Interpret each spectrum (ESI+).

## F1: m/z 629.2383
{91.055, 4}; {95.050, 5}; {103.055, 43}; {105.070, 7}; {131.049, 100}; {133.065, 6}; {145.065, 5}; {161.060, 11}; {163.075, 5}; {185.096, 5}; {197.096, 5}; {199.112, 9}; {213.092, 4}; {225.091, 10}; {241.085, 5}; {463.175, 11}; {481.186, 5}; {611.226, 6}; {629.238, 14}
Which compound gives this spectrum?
C36H37O10+; most likely C36H36O10 as [M+H]+. No structure assigned. Collision energy 27.5.
Peak formulas, by exact mass: 91.055: C7H7+; 95.050: C6H7O+; 103.055: C8H7+; 105.070: C8H9+; 131.049: C9H7O+; 133.065: C9H9O+; 145.065: C10H9O+; 161.060: C10H9O2+; 163.075: C10H11O2+; 185.096: C13H13O+; 197.096: C14H13O+; 199.112: C14H15O+; 213.092: C14H13O2+; 225.091: C15H13O2+; 463.175: C27H27O7+; 481.186: C27H29O8+; 629.238: C36H37O10+ (precursor)
Possible structures for C36H36O10 [M+H]+ (probability): Gnidicin, C=C(C)C12OC3(c4ccccc4)OC1C1C4OC4(CO)C(O)C4(O)C(=O)C(C)=CC4C1(O3)C(C)C2OC(=O)C=Cc1ccccc1: 38%; C=C(C)C12OC3(c4ccccc4)OC1C1C4OC4(CO)C(O)C4(O)C(=O)C=CC4(C)C1(O3)C(C)C2OC(=O)C=Cc1ccccc1: 27%; not listed: 35%

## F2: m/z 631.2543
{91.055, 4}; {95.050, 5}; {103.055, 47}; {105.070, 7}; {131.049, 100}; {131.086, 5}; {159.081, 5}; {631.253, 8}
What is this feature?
Composition C36H39O10+; not identified further. Class: Prenol lipids. Collision energy 27.5.
Peak formulas, by exact mass: 91.055: C7H7+; 95.050: C6H7O+; 103.055: C8H7+; 105.070: C8H9+; 131.049: C9H7O+; 131.086: C10H11+; 159.081: C11H11O+; 631.253: C36H39O10+ (precursor)

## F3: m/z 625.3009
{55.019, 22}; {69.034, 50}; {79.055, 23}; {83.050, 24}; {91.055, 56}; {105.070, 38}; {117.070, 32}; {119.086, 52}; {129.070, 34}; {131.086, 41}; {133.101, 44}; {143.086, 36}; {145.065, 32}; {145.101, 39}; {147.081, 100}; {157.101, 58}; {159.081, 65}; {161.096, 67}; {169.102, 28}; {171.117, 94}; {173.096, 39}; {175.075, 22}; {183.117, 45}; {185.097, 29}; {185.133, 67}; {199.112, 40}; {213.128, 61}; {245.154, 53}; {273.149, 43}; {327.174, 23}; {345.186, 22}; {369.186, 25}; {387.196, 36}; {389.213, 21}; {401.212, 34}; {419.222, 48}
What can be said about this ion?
Composition C35H45O10+; not identified further. Collision energy 27.5.
Peak formulas, by exact mass: 55.019: C3H3O+; 69.034: C4H5O+; 79.055: C6H7+; 83.050: C5H7O+; 91.055: C7H7+; 105.070: C8H9+; 117.070: C9H9+; 119.086: C9H11+; 129.070: C10H9+; 131.086: C10H11+; 133.101: C10H13+; 143.086: C11H11+; 145.065: C10H9O+; 145.101: C11H13+; 147.081: C10H11O+; 157.101: C12H13+; 159.081: C11H11O+; 161.096: C11H13O+; 169.102: C13H13+; 171.117: C13H15+; 173.096: C12H13O+; 175.075: C11H11O2+; 183.117: C14H15+; 185.097: C13H13O+; 185.133: C14H17+; 199.112: C14H15O+; 213.128: C15H17O+; 245.154: C16H21O2+; 273.149: C17H21O3+; 345.186: C24H25O2+; 369.186: C26H25O2+; 387.196: C26H27O3+; 389.213: C26H29O3+; 401.212: C27H29O3+; 419.222: C27H31O4+
Possible structures for C35H46O11 [M+H-H2O]+ (probability): C=C(C)C(=O)OC1C2OCC3(C)C(OC(C)=O)CC(OC(C)=O)C(C)(C23)C(CC(=O)OC)C1(C)C1=C(C)C(c2ccoc2)CC1O: 12%; not listed: 88%

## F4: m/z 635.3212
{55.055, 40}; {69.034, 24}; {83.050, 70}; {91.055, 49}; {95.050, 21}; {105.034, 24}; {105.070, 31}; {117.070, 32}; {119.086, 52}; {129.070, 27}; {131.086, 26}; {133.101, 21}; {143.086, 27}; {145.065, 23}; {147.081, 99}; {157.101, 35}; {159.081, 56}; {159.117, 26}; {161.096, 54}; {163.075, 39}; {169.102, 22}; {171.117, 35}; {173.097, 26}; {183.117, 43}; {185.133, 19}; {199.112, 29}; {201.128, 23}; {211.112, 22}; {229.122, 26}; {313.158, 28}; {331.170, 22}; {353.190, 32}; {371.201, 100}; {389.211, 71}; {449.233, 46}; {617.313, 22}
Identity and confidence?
C37H47O9+; most likely C37H46O9 as [M+H]+. No structure assigned. Collision energy 27.5.
Peak formulas, by exact mass: 55.055: C4H7+; 69.034: C4H5O+; 83.050: C5H7O+; 91.055: C7H7+; 95.050: C6H7O+; 105.034: C7H5O+; 105.070: C8H9+; 117.070: C9H9+; 119.086: C9H11+; 129.070: C10H9+; 131.086: C10H11+; 133.101: C10H13+; 143.086: C11H11+; 145.065: C10H9O+; 147.081: C10H11O+; 157.101: C12H13+; 159.081: C11H11O+; 159.117: C12H15+; 161.096: C11H13O+; 163.075: C10H11O2+; 169.102: C13H13+; 171.117: C13H15+; 173.097: C12H13O+; 183.117: C14H15+; 185.133: C14H17+; 199.112: C14H15O+; 201.128: C14H17O+; 211.112: C15H15O+; 229.122: C15H17O2+; 331.170: C23H23O2+; 353.190: C26H25O+; 371.201: C26H27O2+; 389.211: C26H29O3+; 449.233: C28H33O5+; 617.313: C37H45O8+

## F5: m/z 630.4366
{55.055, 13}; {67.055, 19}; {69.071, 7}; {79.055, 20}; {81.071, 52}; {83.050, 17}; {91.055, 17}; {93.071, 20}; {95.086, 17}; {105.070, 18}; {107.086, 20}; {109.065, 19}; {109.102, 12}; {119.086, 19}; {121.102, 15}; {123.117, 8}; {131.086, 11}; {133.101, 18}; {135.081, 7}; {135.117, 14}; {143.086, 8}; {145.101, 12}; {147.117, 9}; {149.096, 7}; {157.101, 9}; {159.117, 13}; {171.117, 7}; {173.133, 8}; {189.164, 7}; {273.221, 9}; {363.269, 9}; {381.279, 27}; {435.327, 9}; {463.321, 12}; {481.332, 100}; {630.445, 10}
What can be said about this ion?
C37H60NO7+; most likely C37H56O7 as [M+NH4]+. No structure assigned. Collision energy 27.5.
Peak formulas, by exact mass: 55.055: C4H7+; 67.055: C5H7+; 69.071: C5H9+; 79.055: C6H7+; 81.071: C6H9+; 83.050: C5H7O+; 91.055: C7H7+; 93.071: C7H9+; 95.086: C7H11+; 105.070: C8H9+; 107.086: C8H11+; 109.065: C7H9O+; 109.102: C8H13+; 119.086: C9H11+; 121.102: C9H13+; 123.117: C9H15+; 131.086: C10H11+; 133.101: C10H13+; 135.081: C9H11O+; 135.117: C10H15+; 143.086: C11H11+; 145.101: C11H13+; 147.117: C11H15+; 149.096: C10H13O+; 157.101: C12H13+; 159.117: C12H15+; 171.117: C13H15+; 173.133: C13H17+; 189.164: C14H21+; 273.221: C19H29O+; 363.269: C26H35O+; 381.279: C26H37O2+; 435.327: C30H43O2+; 481.332: C31H45O4+; 630.445: C37H60NO7+ (precursor)

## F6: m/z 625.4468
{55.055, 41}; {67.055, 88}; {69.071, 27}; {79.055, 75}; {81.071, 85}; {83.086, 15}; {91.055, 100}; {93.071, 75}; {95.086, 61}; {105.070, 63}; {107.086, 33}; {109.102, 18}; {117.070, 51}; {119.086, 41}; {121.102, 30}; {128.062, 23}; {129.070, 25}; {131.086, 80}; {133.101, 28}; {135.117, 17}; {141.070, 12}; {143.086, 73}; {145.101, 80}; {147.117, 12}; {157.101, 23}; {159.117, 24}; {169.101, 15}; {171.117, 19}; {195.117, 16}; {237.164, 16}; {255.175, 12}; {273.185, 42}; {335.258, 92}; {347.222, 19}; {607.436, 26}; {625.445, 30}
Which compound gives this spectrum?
Composition C39H61O6+; not identified further. Collision energy 27.5.
Peak formulas, by exact mass: 55.055: C4H7+; 67.055: C5H7+; 69.071: C5H9+; 79.055: C6H7+; 81.071: C6H9+; 83.086: C6H11+; 91.055: C7H7+; 93.071: C7H9+; 95.086: C7H11+; 105.070: C8H9+; 107.086: C8H11+; 109.102: C8H13+; 117.070: C9H9+; 119.086: C9H11+; 121.102: C9H13+; 128.062: C10H8+•; 129.070: C10H9+; 131.086: C10H11+; 133.101: C10H13+; 135.117: C10H15+; 141.070: C11H9+; 143.086: C11H11+; 145.101: C11H13+; 147.117: C11H15+; 157.101: C12H13+; 159.117: C12H15+; 169.101: C13H13+; 171.117: C13H15+; 195.117: C15H15+; 237.164: C18H21+; 255.175: C18H23O+; 273.185: C18H25O2+; 335.258: C21H35O3+; 347.222: C21H31O4+; 607.436: C39H59O5+; 625.445: C39H61O6+ (precursor)

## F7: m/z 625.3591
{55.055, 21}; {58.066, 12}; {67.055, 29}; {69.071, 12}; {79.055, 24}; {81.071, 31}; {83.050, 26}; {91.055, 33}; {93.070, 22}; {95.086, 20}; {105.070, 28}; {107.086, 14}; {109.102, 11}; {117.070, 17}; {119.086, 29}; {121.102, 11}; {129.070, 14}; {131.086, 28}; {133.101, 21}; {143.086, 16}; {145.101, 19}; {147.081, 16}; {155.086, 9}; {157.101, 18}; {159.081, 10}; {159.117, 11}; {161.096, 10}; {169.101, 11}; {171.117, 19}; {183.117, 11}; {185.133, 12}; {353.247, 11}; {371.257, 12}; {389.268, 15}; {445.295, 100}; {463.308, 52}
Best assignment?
Composition C33H53O11+; not identified further. Collision energy 27.5.
Peak formulas, by exact mass: 55.055: C4H7+; 67.055: C5H7+; 69.071: C5H9+; 79.055: C6H7+; 81.071: C6H9+; 83.050: C5H7O+; 91.055: C7H7+; 93.070: C7H9+; 95.086: C7H11+; 105.070: C8H9+; 107.086: C8H11+; 109.102: C8H13+; 117.070: C9H9+; 119.086: C9H11+; 121.102: C9H13+; 129.070: C10H9+; 131.086: C10H11+; 133.101: C10H13+; 143.086: C11H11+; 145.101: C11H13+; 147.081: C10H11O+; 155.086: C12H11+; 157.101: C12H13+; 159.081: C11H11O+; 159.117: C12H15+; 161.096: C11H13O+; 169.101: C13H13+; 171.117: C13H15+; 183.117: C14H15+; 185.133: C14H17+; 445.295: C27H41O5+; 463.308: C27H43O6+

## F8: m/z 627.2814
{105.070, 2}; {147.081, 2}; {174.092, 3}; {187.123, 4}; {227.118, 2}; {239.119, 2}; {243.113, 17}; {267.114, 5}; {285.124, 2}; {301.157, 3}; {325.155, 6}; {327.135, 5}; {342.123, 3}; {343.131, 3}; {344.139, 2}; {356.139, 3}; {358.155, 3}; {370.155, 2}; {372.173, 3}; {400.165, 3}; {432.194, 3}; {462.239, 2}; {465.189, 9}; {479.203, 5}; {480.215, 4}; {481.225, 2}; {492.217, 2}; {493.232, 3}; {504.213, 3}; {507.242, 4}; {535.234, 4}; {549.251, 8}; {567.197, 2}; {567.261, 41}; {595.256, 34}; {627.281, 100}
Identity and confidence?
C35H39N4O7+; most likely C35H38N4O7 as [M+H]+. No structure assigned. Class: Tetrapyrroles and derivatives. Collision energy 27.5.
Peak formulas, by exact mass: 105.070: C8H9+; 147.081: C10H11O+; 174.092: C11H12NO+; 187.123: C12H15N2+; 227.118: C14H15N2O+; 239.119: C15H15N2O+; 243.113: C14H15N2O2+; 267.114: C16H15N2O2+; 285.124: C16H17N2O3+; 325.155: C19H21N2O3+; 327.135: C18H19N2O4+; 344.139: C21H18N3O2+; 358.155: C22H20N3O2+; 370.155: C23H20N3O2+; 372.173: C23H22N3O2+; 462.239: C27H32N3O4+; 480.215: C26H30N3O6+; 481.225: C29H29N4O3+; 504.213: C28H30N3O6+; 507.242: C31H31N4O3+; 535.234: C32H31N4O4+; 549.251: C33H33N4O4+; 567.261: C33H35N4O5+; 595.256: C34H35N4O6+; 627.281: C35H39N4O7+ (precursor)
Possible structures for C35H38N4O7 [M+H]+ (probability): C=CC1=C(C)C(=CC2=NC(=C3c4[nH]c(Cc5[nH]c(C=O)c(C)c5CC)c(C)c4C(=O)C3C(=O)OC)C(CCC(=O)O)C2C)NC1=O: 11%; not listed: 89%

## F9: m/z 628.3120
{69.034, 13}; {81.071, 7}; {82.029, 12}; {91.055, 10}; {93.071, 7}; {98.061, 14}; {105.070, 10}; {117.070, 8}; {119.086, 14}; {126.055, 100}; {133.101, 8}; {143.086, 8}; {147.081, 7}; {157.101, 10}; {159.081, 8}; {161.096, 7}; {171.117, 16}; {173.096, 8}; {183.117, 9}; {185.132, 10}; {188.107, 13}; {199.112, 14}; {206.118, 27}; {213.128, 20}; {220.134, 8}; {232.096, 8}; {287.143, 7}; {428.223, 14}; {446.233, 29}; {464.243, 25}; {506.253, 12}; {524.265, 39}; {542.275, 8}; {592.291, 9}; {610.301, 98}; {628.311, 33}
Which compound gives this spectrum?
Precursor ion composition C34H46NO10+; no structure assigned. Collision energy 27.5.
Peak formulas, by exact mass: 69.034: C4H5O+; 81.071: C6H9+; 82.029: C4H4NO+; 91.055: C7H7+; 93.071: C7H9+; 98.061: C5H8NO+; 105.070: C8H9+; 117.070: C9H9+; 119.086: C9H11+; 126.055: C6H8NO2+; 133.101: C10H13+; 143.086: C11H11+; 147.081: C10H11O+; 157.101: C12H13+; 159.081: C11H11O+; 161.096: C11H13O+; 171.117: C13H15+; 173.096: C12H13O+; 183.117: C14H15+; 185.132: C14H17+; 188.107: C12H14NO+; 199.112: C14H15O+; 206.118: C12H16NO2+; 213.128: C15H17O+; 220.134: C13H18NO2+; 232.096: C13H14NO3+; 287.143: C21H19O+; 446.233: C28H32NO4+; 464.243: C28H34NO5+; 506.253: C27H38O9+•; 524.265: C30H38NO7+; 542.275: C30H40NO8+; 592.291: C34H42NO8+; 610.301: C34H44NO9+; 628.311: C34H46NO10+ (precursor)

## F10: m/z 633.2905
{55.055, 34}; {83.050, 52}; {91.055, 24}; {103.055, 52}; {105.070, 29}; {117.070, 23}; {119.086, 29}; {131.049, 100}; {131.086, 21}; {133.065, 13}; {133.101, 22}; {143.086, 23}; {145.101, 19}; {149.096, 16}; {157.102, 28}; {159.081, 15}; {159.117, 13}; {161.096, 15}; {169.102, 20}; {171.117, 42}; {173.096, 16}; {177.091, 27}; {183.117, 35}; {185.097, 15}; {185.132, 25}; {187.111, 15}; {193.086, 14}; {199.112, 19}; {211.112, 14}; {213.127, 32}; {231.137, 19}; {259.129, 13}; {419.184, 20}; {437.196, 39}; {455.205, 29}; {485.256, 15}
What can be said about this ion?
C33H45O12+; most likely C33H44O12 as [M+H]+. No structure assigned. Collision energy 27.5.
Peak formulas, by exact mass: 55.055: C4H7+; 83.050: C5H7O+; 91.055: C7H7+; 103.055: C8H7+; 105.070: C8H9+; 117.070: C9H9+; 119.086: C9H11+; 131.049: C9H7O+; 131.086: C10H11+; 133.065: C9H9O+; 133.101: C10H13+; 143.086: C11H11+; 145.101: C11H13+; 149.096: C10H13O+; 157.102: C12H13+; 159.081: C11H11O+; 159.117: C12H15+; 161.096: C11H13O+; 169.102: C13H13+; 171.117: C13H15+; 173.096: C12H13O+; 177.091: C11H13O2+; 183.117: C14H15+; 185.097: C13H13O+; 185.132: C14H17+; 187.111: C13H15O+; 193.086: C11H13O3+; 199.112: C14H15O+; 211.112: C15H15O+; 213.127: C15H17O+; 437.196: C26H29O6+; 485.256: C28H37O7+

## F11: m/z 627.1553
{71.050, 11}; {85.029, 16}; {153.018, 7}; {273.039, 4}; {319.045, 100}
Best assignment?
Level 3: related to the [M+H]+ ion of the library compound, CC1OC(OCC2OC(Oc3c(-c4cccc(O)c4O)oc4cc(O)cc(O)c4c3=O)C(O)C(O)C2O)C(O)C(O)C1O, with +O (+15.9949 Da). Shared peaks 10, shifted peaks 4. Ion C27H31O17+, neutral C27H30O17. Suggests an extra oxygen (hydroxylated or oxidized form). Collision energy 27.5.
Peak formulas, by exact mass: 71.050: C4H7O+; 85.029: C4H5O2+; 153.018: C7H5O4+; 273.039: C14H9O6+; 319.045: C15H11O8+

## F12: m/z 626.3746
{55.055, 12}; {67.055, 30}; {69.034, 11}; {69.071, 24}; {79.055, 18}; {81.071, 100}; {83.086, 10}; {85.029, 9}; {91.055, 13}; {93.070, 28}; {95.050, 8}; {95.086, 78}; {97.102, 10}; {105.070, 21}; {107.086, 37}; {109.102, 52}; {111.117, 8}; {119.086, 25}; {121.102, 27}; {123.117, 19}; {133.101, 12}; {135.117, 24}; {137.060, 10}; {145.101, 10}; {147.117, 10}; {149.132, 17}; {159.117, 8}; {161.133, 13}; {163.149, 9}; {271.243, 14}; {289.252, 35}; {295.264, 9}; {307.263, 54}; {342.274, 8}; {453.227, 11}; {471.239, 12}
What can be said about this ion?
C29H56NO13+; most likely C29H52O13 as [M+NH4]+. No structure assigned. Collision energy 27.5.
Peak formulas, by exact mass: 55.055: C4H7+; 67.055: C5H7+; 69.034: C4H5O+; 69.071: C5H9+; 79.055: C6H7+; 81.071: C6H9+; 83.086: C6H11+; 85.029: C4H5O2+; 91.055: C7H7+; 93.070: C7H9+; 95.050: C6H7O+; 95.086: C7H11+; 97.102: C7H13+; 105.070: C8H9+; 107.086: C8H11+; 109.102: C8H13+; 111.117: C8H15+; 119.086: C9H11+; 121.102: C9H13+; 123.117: C9H15+; 133.101: C10H13+; 135.117: C10H15+; 137.060: C8H9O2+; 145.101: C11H13+; 147.117: C11H15+; 149.132: C11H17+; 159.117: C12H15+; 161.133: C12H17+; 163.149: C12H19+; 271.243: C20H31+; 289.252: C20H33O+; 295.264: C19H35O2+; 307.263: C20H35O2+

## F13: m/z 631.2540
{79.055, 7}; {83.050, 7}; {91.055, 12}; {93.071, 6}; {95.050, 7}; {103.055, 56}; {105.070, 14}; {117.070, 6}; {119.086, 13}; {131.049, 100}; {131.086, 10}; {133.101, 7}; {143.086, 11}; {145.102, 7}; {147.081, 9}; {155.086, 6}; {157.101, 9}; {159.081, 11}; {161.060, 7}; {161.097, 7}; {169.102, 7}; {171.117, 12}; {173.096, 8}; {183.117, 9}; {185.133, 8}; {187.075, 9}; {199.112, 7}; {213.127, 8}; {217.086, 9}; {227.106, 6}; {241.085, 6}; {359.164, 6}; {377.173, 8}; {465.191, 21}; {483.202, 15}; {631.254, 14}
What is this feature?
Composition C36H39O10+; not identified further. Class: Prenol lipids. Collision energy 27.5.
Peak formulas, by exact mass: 79.055: C6H7+; 83.050: C5H7O+; 91.055: C7H7+; 93.071: C7H9+; 95.050: C6H7O+; 103.055: C8H7+; 105.070: C8H9+; 117.070: C9H9+; 119.086: C9H11+; 131.049: C9H7O+; 131.086: C10H11+; 133.101: C10H13+; 143.086: C11H11+; 145.102: C11H13+; 147.081: C10H11O+; 155.086: C12H11+; 157.101: C12H13+; 159.081: C11H11O+; 161.060: C10H9O2+; 161.097: C11H13O+; 169.102: C13H13+; 171.117: C13H15+; 173.096: C12H13O+; 183.117: C14H15+; 185.133: C14H17+; 187.075: C12H11O2+; 199.112: C14H15O+; 213.127: C15H17O+; 217.086: C13H13O3+; 227.106: C15H15O2+; 359.164: C24H23O3+; 465.191: C27H29O7+; 483.202: C27H31O8+; 631.254: C36H39O10+ (precursor)

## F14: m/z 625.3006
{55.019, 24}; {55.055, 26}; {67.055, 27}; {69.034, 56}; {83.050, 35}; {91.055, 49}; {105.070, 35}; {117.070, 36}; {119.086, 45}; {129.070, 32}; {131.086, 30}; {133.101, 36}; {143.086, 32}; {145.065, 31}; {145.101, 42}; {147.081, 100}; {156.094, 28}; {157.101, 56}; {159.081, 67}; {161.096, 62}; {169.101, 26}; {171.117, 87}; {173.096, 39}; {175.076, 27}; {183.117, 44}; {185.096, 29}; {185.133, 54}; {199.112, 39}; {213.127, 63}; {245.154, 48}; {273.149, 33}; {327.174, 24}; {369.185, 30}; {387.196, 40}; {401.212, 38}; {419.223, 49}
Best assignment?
Composition C35H45O10+; not identified further. Collision energy 27.5.
Peak formulas, by exact mass: 55.019: C3H3O+; 55.055: C4H7+; 67.055: C5H7+; 69.034: C4H5O+; 83.050: C5H7O+; 91.055: C7H7+; 105.070: C8H9+; 117.070: C9H9+; 119.086: C9H11+; 129.070: C10H9+; 131.086: C10H11+; 133.101: C10H13+; 143.086: C11H11+; 145.065: C10H9O+; 145.101: C11H13+; 147.081: C10H11O+; 156.094: C12H12+•; 157.101: C12H13+; 159.081: C11H11O+; 161.096: C11H13O+; 169.101: C13H13+; 171.117: C13H15+; 173.096: C12H13O+; 175.076: C11H11O2+; 183.117: C14H15+; 185.096: C13H13O+; 185.133: C14H17+; 199.112: C14H15O+; 213.127: C15H17O+; 245.154: C16H21O2+; 273.149: C17H21O3+; 369.185: C26H25O2+; 387.196: C26H27O3+; 401.212: C27H29O3+; 419.223: C27H31O4+
Possible structures for C35H46O11 [M+H-H2O]+ (probability): C=C(C)C(=O)OC1C2OCC3(C)C(OC(C)=O)CC(OC(C)=O)C(C)(C23)C(CC(=O)OC)C1(C)C1=C(C)C(c2ccoc2)CC1O: 12%; not listed: 88%

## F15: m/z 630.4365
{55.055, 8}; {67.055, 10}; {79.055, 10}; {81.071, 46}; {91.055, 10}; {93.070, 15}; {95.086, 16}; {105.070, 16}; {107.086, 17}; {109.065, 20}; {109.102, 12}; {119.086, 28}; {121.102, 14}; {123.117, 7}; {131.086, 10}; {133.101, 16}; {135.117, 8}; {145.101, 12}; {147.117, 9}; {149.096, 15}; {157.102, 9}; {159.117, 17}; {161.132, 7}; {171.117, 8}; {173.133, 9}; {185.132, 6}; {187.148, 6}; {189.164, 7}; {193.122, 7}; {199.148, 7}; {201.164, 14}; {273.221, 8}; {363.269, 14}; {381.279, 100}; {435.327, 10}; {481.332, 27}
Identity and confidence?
C37H60NO7+; most likely C37H56O7 as [M+NH4]+. No structure assigned. Collision energy 27.5.
Peak formulas, by exact mass: 55.055: C4H7+; 67.055: C5H7+; 79.055: C6H7+; 81.071: C6H9+; 91.055: C7H7+; 93.070: C7H9+; 95.086: C7H11+; 105.070: C8H9+; 107.086: C8H11+; 109.065: C7H9O+; 109.102: C8H13+; 119.086: C9H11+; 121.102: C9H13+; 123.117: C9H15+; 131.086: C10H11+; 133.101: C10H13+; 135.117: C10H15+; 145.101: C11H13+; 147.117: C11H15+; 149.096: C10H13O+; 157.102: C12H13+; 159.117: C12H15+; 161.132: C12H17+; 171.117: C13H15+; 173.133: C13H17+; 185.132: C14H17+; 189.164: C14H21+; 199.148: C15H19+; 201.164: C15H21+; 363.269: C26H35O+; 381.279: C26H37O2+; 435.327: C30H43O2+; 481.332: C31H45O4+

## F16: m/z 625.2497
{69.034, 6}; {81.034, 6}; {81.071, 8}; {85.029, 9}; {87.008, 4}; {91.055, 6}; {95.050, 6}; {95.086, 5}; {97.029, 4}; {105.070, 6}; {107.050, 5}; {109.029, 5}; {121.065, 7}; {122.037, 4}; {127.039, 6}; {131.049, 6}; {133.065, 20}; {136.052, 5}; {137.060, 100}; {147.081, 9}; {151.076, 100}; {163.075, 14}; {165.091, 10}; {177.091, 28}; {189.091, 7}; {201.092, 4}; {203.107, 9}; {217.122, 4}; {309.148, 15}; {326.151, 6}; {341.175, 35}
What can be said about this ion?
C30H41O14+; most likely C30H40O14 as [M+H]+. No structure assigned. Collision energy 27.5.
Peak formulas, by exact mass: 69.034: C4H5O+; 81.034: C5H5O+; 81.071: C6H9+; 85.029: C4H5O2+; 87.008: C3H3O3+; 91.055: C7H7+; 95.050: C6H7O+; 95.086: C7H11+; 97.029: C5H5O2+; 105.070: C8H9+; 107.050: C7H7O+; 109.029: C6H5O2+; 121.065: C8H9O+; 127.039: C6H7O3+; 131.049: C9H7O+; 133.065: C9H9O+; 137.060: C8H9O2+; 147.081: C10H11O+; 151.076: C9H11O2+; 163.075: C10H11O2+; 165.091: C10H13O2+; 177.091: C11H13O2+; 189.091: C12H13O2+; 201.092: C13H13O2+; 203.107: C13H15O2+; 217.122: C14H17O2+; 309.148: C20H21O3+; 341.175: C21H25O4+

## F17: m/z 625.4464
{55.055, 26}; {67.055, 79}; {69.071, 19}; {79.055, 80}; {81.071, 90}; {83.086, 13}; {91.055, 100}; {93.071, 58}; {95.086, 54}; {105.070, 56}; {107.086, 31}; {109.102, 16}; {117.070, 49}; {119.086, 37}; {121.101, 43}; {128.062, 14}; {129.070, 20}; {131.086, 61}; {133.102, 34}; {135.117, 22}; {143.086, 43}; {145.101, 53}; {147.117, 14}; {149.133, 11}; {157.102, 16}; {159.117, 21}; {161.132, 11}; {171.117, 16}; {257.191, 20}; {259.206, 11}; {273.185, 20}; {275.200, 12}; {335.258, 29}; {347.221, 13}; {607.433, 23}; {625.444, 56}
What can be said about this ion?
No annotation. Collision energy 27.5.

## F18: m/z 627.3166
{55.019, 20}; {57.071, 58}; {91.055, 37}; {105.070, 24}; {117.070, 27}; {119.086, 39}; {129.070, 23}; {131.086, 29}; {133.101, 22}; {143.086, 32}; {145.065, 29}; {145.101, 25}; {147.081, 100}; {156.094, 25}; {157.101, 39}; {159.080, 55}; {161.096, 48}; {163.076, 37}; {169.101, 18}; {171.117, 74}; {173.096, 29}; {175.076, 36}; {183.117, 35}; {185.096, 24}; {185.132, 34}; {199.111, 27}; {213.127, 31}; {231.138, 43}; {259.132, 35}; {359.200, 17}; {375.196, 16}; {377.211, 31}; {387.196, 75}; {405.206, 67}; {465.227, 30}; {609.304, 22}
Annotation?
C35H47O10+; most likely C35H46O10 as [M+H]+. No structure assigned. Collision energy 27.5.
Peak formulas, by exact mass: 55.019: C3H3O+; 57.071: C4H9+; 91.055: C7H7+; 105.070: C8H9+; 117.070: C9H9+; 119.086: C9H11+; 129.070: C10H9+; 131.086: C10H11+; 133.101: C10H13+; 143.086: C11H11+; 145.065: C10H9O+; 145.101: C11H13+; 147.081: C10H11O+; 156.094: C12H12+•; 157.101: C12H13+; 159.080: C11H11O+; 161.096: C11H13O+; 163.076: C10H11O2+; 169.101: C13H13+; 171.117: C13H15+; 173.096: C12H13O+; 175.076: C11H11O2+; 183.117: C14H15+; 185.096: C13H13O+; 185.132: C14H17+; 199.111: C14H15O+; 213.127: C15H17O+; 231.138: C15H19O2+; 359.200: C25H27O2+; 375.196: C25H27O3+; 377.211: C25H29O3+; 387.196: C26H27O3+; 405.206: C26H29O4+; 465.227: C28H33O6+
Possible structures for C35H46O10 [M+H]+ (probability): CC=C(C)C(=O)OC1C2OCC3(C)C(OC(C)=O)CC(OC(C)=O)C(C)(C23)C2CC(O)OC3CC(c4ccoc4)C(C)=C3C12C: 10%; CC=C(C)C(=O)OC1C2OCC3(C)C(OC(C)=O)CC(OC(C)=O)C(C)(C23)C2CC(O)OC3CC(c4ccco4)C(C)=C3C12C: 4%; not listed: 86%

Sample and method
Source given for the study: Melia azedarach
Mass spectrometer: Q Exactive
Data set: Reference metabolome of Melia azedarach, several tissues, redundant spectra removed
